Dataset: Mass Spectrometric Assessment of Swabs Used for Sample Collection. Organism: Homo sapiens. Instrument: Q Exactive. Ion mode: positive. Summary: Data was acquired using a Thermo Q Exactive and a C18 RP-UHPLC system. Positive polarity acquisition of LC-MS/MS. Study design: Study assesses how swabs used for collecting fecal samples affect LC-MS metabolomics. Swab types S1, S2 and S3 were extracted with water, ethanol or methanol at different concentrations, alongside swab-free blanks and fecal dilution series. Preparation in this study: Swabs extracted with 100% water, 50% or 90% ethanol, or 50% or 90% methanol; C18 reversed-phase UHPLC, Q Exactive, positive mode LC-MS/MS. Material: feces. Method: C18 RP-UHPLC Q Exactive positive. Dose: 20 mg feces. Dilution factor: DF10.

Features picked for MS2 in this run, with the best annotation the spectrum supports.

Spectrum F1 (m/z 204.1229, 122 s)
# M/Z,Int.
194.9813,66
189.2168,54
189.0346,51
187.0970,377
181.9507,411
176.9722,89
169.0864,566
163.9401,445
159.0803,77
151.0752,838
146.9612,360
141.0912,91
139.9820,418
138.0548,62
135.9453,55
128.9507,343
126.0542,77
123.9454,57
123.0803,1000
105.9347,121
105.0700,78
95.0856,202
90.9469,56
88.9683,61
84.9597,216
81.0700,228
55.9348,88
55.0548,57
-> Ion C9H18NO4+, likely [M+NH4]+ of C9H14O4; structure open.

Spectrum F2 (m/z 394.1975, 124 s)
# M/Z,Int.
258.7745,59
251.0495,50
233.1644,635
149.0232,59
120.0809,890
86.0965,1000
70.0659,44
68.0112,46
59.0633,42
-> Ion C19H28N3O6+, likely [M+H]+ of C19H27N3O6; structure open.
Candidates for C19H27N3O6 [M+H]+, with the chance of each: Ile-Phe-Asp, CCC(C)C(N)C(=O)NC(Cc1ccccc1)C(=O)NC(CC(=O)O)C(=O)O: 51%; Leu-Phe-Asp, CC(C)CC(N)C(=O)NC(Cc1ccccc1)C(=O)NC(CC(=O)O)C(=O)O: 9%; none of these: 40%

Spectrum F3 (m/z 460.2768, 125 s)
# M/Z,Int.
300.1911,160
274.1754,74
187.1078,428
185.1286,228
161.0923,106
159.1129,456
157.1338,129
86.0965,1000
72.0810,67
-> Main product ions: 187.1078 C8H15N2O3+, 185.1286 C9H17N2O2+, 159.1129 C7H15N2O2+, 86.0965 C5H12N+. Ion C20H38N5O7+, likely [M+H]+ of C20H37N5O7; structure open. Class: Carboxylic acids and derivatives.
Candidates for C20H37N5O7 [M+H]+, with the chance of each: CCC(C)C(NC(=O)C(NC(=O)C(N)CO)C(C)C)C(=O)NC(C)C(=O)NC(C)C(=O)O (in silico): 11%; none of these: 89%

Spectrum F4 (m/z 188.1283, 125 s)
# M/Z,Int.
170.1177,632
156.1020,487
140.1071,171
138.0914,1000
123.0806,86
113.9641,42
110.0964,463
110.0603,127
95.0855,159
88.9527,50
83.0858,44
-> Main product ions: 170.1177 C9H16NO2+, 156.1020 C8H14NO2+, 140.1071 C8H14NO+, 138.0914 C8H12NO+, 110.0964 C7H12N+, 95.0855 C7H11+. Ion C9H18NO3+, likely [M+H]+ of C9H17NO3; structure open.

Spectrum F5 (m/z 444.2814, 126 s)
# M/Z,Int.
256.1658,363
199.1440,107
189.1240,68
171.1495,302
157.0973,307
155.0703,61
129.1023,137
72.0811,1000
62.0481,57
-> Fragment formulas: 256.1658 C12H22N3O3+, 72.0811 C4H10N+. Ion C20H38N5O6+, likely [M+H]+ of C20H37N5O6; structure open.
Candidates for C20H37N5O6 [M+H]+, with the chance of each: CC(NC(=O)C(NC(=O)C(NC(=O)C(NC(=O)CN)C(C)C)C(C)C)C(C)C)C(=O)O (in silico): 12%; CC(NC(=O)C(NC(=O)C(NC(=O)CN)C(C)C)C(C)C)C(=O)NC(C(=O)O)C(C)C (in silico): 3%; none of these: 85%

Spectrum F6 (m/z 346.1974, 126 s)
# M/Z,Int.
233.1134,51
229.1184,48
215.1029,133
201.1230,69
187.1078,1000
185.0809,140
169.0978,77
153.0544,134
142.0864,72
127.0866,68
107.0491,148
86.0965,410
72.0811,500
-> Ion C15H28N3O6+, likely [M+H]+ of C15H27N3O6; structure open.
Candidates for C15H27N3O6 [M+H]+, with the chance of each: Val-Asp-Ile, CCC(C)C(NC(=O)C(CC(=O)O)NC(=O)C(N)C(C)C)C(=O)O: 9%; Val-Asp-Leu, CC(C)CC(NC(=O)C(CC(=O)O)NC(=O)C(N)C(C)C)C(=O)O: 7%; none of these: 84%

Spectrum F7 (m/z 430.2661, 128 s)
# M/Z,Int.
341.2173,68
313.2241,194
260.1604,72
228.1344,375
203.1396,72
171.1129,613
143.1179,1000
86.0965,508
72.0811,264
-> Main product ions: 171.1129 C8H15N2O2+, 143.1179 C7H15N2O+, 86.0965 C5H12N+. Ion C19H36N5O6+, likely [M+H]+ of C19H35N5O6; structure open.

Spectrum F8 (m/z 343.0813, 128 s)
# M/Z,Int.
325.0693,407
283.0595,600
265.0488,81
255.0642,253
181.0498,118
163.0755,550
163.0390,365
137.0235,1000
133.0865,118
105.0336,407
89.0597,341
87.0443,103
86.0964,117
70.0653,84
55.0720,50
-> Formula only (level 4): ion C18H15O7+; adduct uncertain.

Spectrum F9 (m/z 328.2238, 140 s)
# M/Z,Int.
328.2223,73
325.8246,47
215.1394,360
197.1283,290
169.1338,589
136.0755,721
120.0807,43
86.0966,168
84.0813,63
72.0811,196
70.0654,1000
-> Main product ions: 169.1338 C9H17N2O+, 136.0755 C8H10NO+, 70.0654 C4H8N+. Ion C16H30N3O4+, likely [M+H]+ of C16H29N3O4; structure open.
Candidates for C16H29N3O4 [M+H]+, with the chance of each: Pro-Val-Ile, CCC(C)C(NC(=O)C(NC(=O)C1CCCN1)C(C)C)C(=O)O: 8%; Diprotin B, CC(C)CC(NC(=O)C1CCCN1C(=O)C(N)C(C)C)C(=O)O: 5%; none of these: 87%

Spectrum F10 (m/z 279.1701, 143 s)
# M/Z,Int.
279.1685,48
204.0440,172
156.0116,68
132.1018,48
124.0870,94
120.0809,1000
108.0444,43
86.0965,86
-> Fragment formulas: 132.1018 C6H14NO2+, 120.0809 C8H10N+, 86.0965 C5H12N+. Ion C15H23N2O3+, likely [M+H]+ of C15H22N2O3; structure open. Class: Carboxylic acids and derivatives.
Candidates for C15H22N2O3 [M+H]+, with the chance of each: H-Phe-Leu-OH, CC(C)CC(NC(=O)C(N)Cc1ccccc1)C(=O)O: 6%; Phenylalanylisoleucine, CCC(C)C(NC(=O)C(N)Cc1ccccc1)C(=O)O: 4%; none of these: 90%

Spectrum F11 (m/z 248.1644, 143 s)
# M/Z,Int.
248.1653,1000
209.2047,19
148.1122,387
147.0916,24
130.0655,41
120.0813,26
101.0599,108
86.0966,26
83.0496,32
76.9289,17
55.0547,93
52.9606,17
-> Ion formula C15H22NO2+; adduct and structure open.

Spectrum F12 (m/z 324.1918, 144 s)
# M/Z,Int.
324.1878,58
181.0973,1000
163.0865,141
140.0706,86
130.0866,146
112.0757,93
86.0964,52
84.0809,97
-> Peaks explained: 181.0973 C9H13N2O2+, 163.0865 C9H11N2O+, 140.0706 C7H10NO2+, 130.0866 C6H12NO2+, 112.0757 C6H10NO+, 84.0809 C5H10N+. Ion C16H26N3O4+; neutral C16H25N3O4, RDBE 6; structure open.

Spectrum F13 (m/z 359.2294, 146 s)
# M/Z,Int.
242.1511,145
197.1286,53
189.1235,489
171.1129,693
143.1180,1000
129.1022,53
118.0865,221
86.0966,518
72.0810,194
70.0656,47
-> Fragment formulas: 171.1129 C8H15N2O2+, 143.1180 C7H15N2O+. Ion C16H31N4O5+, likely [M+H]+ of C16H30N4O5; structure open.

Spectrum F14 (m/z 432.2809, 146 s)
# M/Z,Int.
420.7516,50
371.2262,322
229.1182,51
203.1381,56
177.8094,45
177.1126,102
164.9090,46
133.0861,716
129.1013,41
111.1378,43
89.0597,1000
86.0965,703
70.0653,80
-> Main product ions: 371.2262 C16H35O9+, 177.1126 C8H17O4+, 133.0861 C6H13O3+, 89.0597 C4H9O2+. Ion formula C18H42NO10+; adduct and structure open. Class: Organooxygen compounds.

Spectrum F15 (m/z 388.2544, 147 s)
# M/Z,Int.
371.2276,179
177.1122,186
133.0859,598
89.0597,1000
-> [M+NH4]+ of C16H34O9: Octaethylene glycol, OCCOCCOCCOCCOCCOCCOCCOCCO.
Candidates for C16H34O9 [M+NH4]+, with the chance of each: Octaethylene glycol, OCCOCCOCCOCCOCCOCCOCCOCCO: 90%; none of these: 10%

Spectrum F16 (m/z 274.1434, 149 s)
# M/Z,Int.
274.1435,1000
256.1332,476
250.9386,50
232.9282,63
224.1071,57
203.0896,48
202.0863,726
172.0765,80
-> Ion C16H20NO3+, likely [M+H]+ of C16H19NO3; structure open.
Candidates, with the chance of each: Edulinine, COc1c(CC(O)C(C)(C)O)c(=O)n(C)c2ccccc12 as [M+H-H2O]+: 8%; Orijanone, COc1c(CC(=O)C(C)C)c(=O)n(C)c2ccccc12 as [M+H]+: 7%; COc1c2c(nc3c(C)cccc13)OC(C(C)(C)O)C2 as [M+H]+ (in silico): 4%; COc1c(CC2OC2(C)C)c(=O)n(C)c2ccccc12 as [M+H]+: 4%; none of these: 77%

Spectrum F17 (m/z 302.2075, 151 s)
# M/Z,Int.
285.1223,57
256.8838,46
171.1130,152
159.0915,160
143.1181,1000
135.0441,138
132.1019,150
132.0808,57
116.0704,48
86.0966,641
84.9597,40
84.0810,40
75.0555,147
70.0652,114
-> Assigned ions: 143.1181 C7H15N2O+, 86.0966 C5H12N+. Ion C14H28N3O4+, likely [M+H]+ of C14H27N3O4; structure open.
Candidates for C14H27N3O4 [M+H]+, with the chance of each: Gly-Ile-Ile, CCC(C)C(NC(=O)C(NC(=O)CN)C(C)CC)C(=O)O: 17%; Gly-Leu-Ile, CCC(C)C(NC(=O)C(CC(C)C)NC(=O)CN)C(=O)O: 5%; Gly-Ile-Leu, CCC(C)C(NC(=O)CN)C(=O)NC(CC(C)C)C(=O)O: 4%; none of these: 74%

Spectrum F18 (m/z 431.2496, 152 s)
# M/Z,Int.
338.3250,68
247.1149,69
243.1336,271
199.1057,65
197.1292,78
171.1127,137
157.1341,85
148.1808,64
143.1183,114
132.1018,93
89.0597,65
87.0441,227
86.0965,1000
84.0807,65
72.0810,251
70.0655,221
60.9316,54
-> Ion C19H35N4O7+, likely [M+H]+ of C19H34N4O7; structure open.

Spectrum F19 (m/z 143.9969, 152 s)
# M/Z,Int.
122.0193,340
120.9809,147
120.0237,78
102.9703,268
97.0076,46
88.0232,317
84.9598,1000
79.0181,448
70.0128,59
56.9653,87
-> No confident match or formula.

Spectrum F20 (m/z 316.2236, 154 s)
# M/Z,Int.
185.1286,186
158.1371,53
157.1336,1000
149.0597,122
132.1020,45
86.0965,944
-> Ion C15H30N3O4+, likely [M+H]+ of C15H29N3O4; structure open.
Candidates for C15H29N3O4 [M+H]+, with the chance of each: Ala-Ile-Ile, CCC(C)C(NC(=O)C(NC(=O)C(C)N)C(C)CC)C(=O)O: 8%; Ala-Ile-Leu, CCC(C)C(NC(=O)C(C)N)C(=O)NC(CC(C)C)C(=O)O: 6%; Ala-Leu-Ile, CCC(C)C(NC(=O)C(CC(C)C)NC(=O)C(C)N)C(=O)O: 5%; Ala-Leu-Leu, CC(C)CC(NC(=O)C(CC(C)C)NC(=O)C(C)N)C(=O)O: 3%; none of these: 78%
